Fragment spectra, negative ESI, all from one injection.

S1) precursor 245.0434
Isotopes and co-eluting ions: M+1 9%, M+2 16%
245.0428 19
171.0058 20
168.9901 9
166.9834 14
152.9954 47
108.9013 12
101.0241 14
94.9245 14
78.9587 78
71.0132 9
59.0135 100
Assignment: The ion is C6H14O8P-. Class: Organic phosphoric acids and derivatives. It comes off at 5.4 min. Collision energy 35.
Annotated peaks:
- 59.0135 = C2H3O2-
- 71.0132 = C3H3O2-
- 78.9587 = O3P-
- 101.0241 = C4H5O3-
- 152.9954 = C3H6O5P-
- 168.9901 = C3H6O6P-
- 171.0058 = C3H8O6P-
- 245.0428 = precursor

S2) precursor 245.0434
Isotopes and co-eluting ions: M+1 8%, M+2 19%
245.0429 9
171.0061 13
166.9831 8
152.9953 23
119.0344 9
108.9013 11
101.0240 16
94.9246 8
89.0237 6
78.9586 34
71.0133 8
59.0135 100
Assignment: The ion is C6H14O8P-. It comes off at 5.3 min. Collision energy 35.
Annotated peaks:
- 59.0135 = C2H3O2-
- 71.0133 = C3H3O2-
- 78.9586 = O3P-
- 89.0237 = C3H5O3-
- 101.0240 = C4H5O3-
- 119.0344 = C4H7O4-
- 152.9953 = C3H6O5P-
- 171.0061 = C3H8O6P-
- 245.0429 = precursor

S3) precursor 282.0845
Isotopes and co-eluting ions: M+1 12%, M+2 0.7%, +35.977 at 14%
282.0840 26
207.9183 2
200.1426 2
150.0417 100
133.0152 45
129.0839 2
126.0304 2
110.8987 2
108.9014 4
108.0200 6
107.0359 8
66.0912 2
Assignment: [M-H]-, C10H13N5O5, OCC1OC(n2cnc3c(=O)nc(N)[nH]c32)C(O)C1O, Guanosine [level 2]. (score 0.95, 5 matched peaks). It comes off at 5.3 min. Collision energy 35.
Annotated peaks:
- 107.0359 = C4H3N4-
- 108.0200 = C4H2N3O-
- 126.0304 = C4H4N3O2-
- 150.0417 = C5H4N5O- (*n1cnc2c(=O)nc(N)[nH]c21)
- 282.0840 = precursor

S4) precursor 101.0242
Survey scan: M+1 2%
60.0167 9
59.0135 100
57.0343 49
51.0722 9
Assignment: The ion is C4H5O3-. It comes off at 5.4 min. Collision energy 35.
Annotated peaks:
- 57.0343 = C3H5O-
- 59.0135 = C2H3O2-

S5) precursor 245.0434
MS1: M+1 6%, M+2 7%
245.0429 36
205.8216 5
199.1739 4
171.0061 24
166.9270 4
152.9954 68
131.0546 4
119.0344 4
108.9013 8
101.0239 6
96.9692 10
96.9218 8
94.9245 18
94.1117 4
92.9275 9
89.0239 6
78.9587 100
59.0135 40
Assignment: The ion is C6H14O8P-. It comes off at 5.4 min. Collision energy 35.
Annotated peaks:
- 59.0135 = C2H3O2-
- 78.9587 = O3P-
- 89.0239 = C3H5O3-
- 96.9692 = H2O4P-
- 101.0239 = C4H5O3-
- 119.0344 = C4H7O4-
- 152.9954 = C3H6O5P-
- 171.0061 = C3H8O6P-
- 245.0429 = precursor

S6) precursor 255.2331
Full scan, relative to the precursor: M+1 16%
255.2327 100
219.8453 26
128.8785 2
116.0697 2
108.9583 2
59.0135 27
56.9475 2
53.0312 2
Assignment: The ion is C16H31O2-. It comes off at 5.3 min. Collision energy 35.
Candidates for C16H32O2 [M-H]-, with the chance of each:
- Tetradecyl acetate, CCCCCCCCCCCCCCOC(C)=O, p=0.14
- tetradecan-2-yl acetate, CCCCCCCCCCCCC(C)OC(C)=O, p=0.05
- other, p=0.81
Annotated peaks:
- 59.0135 = C2H3O2-
- 255.2327 = precursor

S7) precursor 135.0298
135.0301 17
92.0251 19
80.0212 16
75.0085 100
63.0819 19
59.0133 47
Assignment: The ion is C4H7O5-. Class: Organooxygen compounds. Possibly formed in the source. It comes off at 5.5 min. Collision energy 35.
Annotated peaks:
- 59.0133 = C2H3O2-
- 75.0085 = C2H3O3-
- 135.0301 = precursor

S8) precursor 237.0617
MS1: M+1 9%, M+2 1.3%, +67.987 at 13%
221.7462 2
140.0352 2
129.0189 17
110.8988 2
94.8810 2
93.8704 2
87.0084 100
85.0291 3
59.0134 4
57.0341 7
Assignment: The ion is C8H13O8-. It comes off at 5.3 min. Collision energy 35.
Annotated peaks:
- 57.0341 = C3H5O-
- 87.0084 = C3H3O3-
- 129.0189 = C5H5O4-

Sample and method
Organism: Vibrio cholerae
Acquired on: Thermo Fusion Orbitrap
Study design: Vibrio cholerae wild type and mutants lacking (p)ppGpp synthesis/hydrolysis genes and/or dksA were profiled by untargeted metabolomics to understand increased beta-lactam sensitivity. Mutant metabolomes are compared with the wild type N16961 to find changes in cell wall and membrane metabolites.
Method: hilic neg
Material: bacterial cells
Strain: N16961 background
This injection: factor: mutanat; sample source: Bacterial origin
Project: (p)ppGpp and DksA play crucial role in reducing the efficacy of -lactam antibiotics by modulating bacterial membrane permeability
